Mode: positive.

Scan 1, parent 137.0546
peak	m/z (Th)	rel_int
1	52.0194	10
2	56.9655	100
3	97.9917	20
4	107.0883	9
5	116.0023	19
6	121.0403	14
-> Unassigned. It comes off at 501 s. Energy setting: 35.

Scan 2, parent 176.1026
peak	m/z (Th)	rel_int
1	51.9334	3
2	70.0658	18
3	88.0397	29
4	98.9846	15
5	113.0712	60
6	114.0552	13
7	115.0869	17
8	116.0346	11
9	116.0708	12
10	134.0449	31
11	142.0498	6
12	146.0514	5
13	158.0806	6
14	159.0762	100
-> Best structure, with high confidence: Citrulline, NC(=O)NCCCC(N)C(=O)O (C6H13N3O3, [M+H]+). Likely class: Carboxylic acids and derivatives. Estimated probability 0.91. It comes off at 514 s. Energy setting: 35.
Ranked candidates for C6H13N3O3 [M+H]+: Citrulline, NC(=O)NCCCC(N)C(=O)O 91% | not listed 9%

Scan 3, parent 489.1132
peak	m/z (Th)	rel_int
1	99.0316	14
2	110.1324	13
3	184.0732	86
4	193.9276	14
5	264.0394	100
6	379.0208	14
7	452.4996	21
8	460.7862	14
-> The ion is C14H27N4O11P2+. Estimated probability 1.00. It comes off at 517 s. Energy setting: 35.

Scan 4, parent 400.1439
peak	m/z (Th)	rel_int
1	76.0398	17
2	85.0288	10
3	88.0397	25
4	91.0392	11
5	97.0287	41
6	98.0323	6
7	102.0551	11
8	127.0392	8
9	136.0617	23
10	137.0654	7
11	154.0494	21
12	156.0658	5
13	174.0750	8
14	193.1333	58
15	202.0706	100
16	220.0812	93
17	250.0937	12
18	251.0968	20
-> Likely formula C14H25NO12 ([M+H]+, ion C14H26NO12+). Estimated probability 0.98. It comes off at 523 s. Energy setting: 35.
Ranked candidates for C14H25NO12 [M+H]+: O=C(O)CNCC1(O)OC(CO)C(OC2OC(CO)C(O)C(O)C2O)C1O 15% | not listed 85%

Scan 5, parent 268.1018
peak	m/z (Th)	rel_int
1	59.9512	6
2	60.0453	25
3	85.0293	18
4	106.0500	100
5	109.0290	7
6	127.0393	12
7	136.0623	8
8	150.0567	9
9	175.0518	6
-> Likely formula C9H17NO8 ([M+H]+, ion C9H18NO8+). Estimated probability 0.96. It comes off at 530 s. Energy setting: 35.
Ranked candidates for C9H17NO8 [M+H]+: O-(alpha-mannosyl)-serine, NC(COC1OC(CO)C(O)C(O)C1O)C(=O)O 14% | O=C(O)C(CO)NC1OC(CO)C(O)C(O)C1O 14% | not listed 72%

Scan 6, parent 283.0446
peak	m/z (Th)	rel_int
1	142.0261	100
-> The ion is C4H17N2O8P2+. Estimated probability 0.93. It comes off at 540 s. Energy setting: 35.

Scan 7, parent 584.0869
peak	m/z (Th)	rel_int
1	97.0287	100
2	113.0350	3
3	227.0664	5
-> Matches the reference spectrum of Uridine diphosphate glucose. Formula C15H24N2O17P2, ion [M+NH4]+, structure O=c1nc(O)ccn1C1OC(COP(=O)(O)OP(=O)(O)OC2OC(CO)C(O)C(O)C2O)C(O)C1O. Stereochemistry is not determined. It comes off at 572 s. Energy setting: 35.

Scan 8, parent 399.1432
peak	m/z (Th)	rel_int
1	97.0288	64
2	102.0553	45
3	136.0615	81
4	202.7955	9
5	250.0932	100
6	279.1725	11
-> The ion is C15H23N6O5S+. Likely class: 5'-deoxyribonucleosides. Estimated probability 1.00. It comes off at 583 s. Energy setting: 35.

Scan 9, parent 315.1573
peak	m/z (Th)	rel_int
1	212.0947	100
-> C11H27N2O6S+ fits the precursor and fragments; [M+H]+ of C11H26N2O6S. Structure not assigned. It comes off at 610 s. Energy setting: 35.

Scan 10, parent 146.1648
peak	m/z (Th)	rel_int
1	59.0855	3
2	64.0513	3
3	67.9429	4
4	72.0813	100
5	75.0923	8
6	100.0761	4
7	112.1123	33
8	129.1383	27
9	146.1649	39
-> spermidine, NCCCCNCCCN or a close isomer (C7H19N3, [M+H]+). Likely class: Organonitrogen compounds. Estimated probability 0.90. It comes off at 651 s. Energy setting: 35.
Ranked candidates for C7H19N3 [M+H]+: spermidine, NCCCCNCCCN 45% | not listed 55%

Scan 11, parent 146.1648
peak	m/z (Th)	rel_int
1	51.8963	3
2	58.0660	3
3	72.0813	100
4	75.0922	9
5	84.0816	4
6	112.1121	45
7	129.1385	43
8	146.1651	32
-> Level 2: spermidine | C7H19N3 | [M+H]+ | NCCCCNCCCN. It comes off at 675 s. Energy setting: 35.

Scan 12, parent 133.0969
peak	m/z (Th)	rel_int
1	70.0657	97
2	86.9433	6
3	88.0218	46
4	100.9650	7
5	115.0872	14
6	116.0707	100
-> Likely formula C5H12N2O2 ([M+H]+, ion C5H13N2O2+). Estimated probability 0.95. It comes off at 722 s. Energy setting: 35.
Ranked candidates for C5H12N2O2 [M+H]+: Ornithine, NCCCC(N)C(=O)O 26% | not listed 74%

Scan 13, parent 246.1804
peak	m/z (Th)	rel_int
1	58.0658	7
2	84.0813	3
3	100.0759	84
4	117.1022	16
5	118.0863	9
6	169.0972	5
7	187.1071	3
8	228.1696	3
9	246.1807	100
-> Likely formula C11H24N3O3 ([M]+, ion C11H24N3O3+). Estimated probability 0.71. It comes off at 756 s. Energy setting: 35.
Ranked candidates for C11H24N3O3 [M]+: C[N+](C)(C)CC(=O)NCCCCC(N)C(=O)O 22% | C[N+](C)(C)CC(=O)NC(CCCCN)C(=O)O (in silico) 12% | not listed 66%

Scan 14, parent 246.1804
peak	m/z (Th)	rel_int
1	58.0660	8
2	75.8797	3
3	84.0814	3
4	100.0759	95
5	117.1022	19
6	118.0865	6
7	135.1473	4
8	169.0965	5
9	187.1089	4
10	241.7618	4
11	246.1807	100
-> The ion is C11H24N3O3+. Estimated probability 1.00. It comes off at 779 s. Energy setting: 35.
Ranked candidates for C11H24N3O3 [M]+: C[N+](C)(C)CC(=O)NCCCCC(N)C(=O)O 22% | C[N+](C)(C)CC(=O)NC(CCCCN)C(=O)O (in silico) 12% | not listed 66%

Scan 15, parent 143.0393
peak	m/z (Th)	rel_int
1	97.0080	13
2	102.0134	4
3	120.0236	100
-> Unassigned. It comes off at 918 s. Energy setting: 35.

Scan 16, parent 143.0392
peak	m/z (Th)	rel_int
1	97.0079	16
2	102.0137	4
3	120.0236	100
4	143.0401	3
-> No confident match or formula. It comes off at 966 s. Energy setting: 35.

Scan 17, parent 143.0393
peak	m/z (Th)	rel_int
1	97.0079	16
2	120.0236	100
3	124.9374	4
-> Not annotated. It comes off at 1052 s. Energy setting: 35.

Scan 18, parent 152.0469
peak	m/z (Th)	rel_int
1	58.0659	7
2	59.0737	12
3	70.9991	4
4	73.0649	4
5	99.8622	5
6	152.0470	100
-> The ion is C6H11KNO+. Another ion of the same compound would help confirm this. Estimated probability 0.96. It comes off at 1130 s. Energy setting: 35.

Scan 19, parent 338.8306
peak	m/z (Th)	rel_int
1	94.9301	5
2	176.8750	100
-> No confident match or formula. It comes off at 1147 s. Energy setting: 35.

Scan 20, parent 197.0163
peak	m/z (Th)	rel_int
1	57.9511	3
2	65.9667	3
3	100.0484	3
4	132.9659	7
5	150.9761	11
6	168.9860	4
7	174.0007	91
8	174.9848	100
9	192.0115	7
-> No annotation. It comes off at 1312 s. Energy setting: 35.

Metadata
Source: Mus musculus
Mass spectrometer: Thermo Q Exactive Orbitrap
Preparation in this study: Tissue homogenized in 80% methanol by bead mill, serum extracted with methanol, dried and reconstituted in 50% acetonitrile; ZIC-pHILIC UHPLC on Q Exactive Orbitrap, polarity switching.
Treatment: 13C-glucose infusion of dam for 3 hours
Material: fetal heart
Health: diabetic pregnancy (hyperglycemic)
Genotype: Akita diabetic dam
Time: embryonic day 12
Data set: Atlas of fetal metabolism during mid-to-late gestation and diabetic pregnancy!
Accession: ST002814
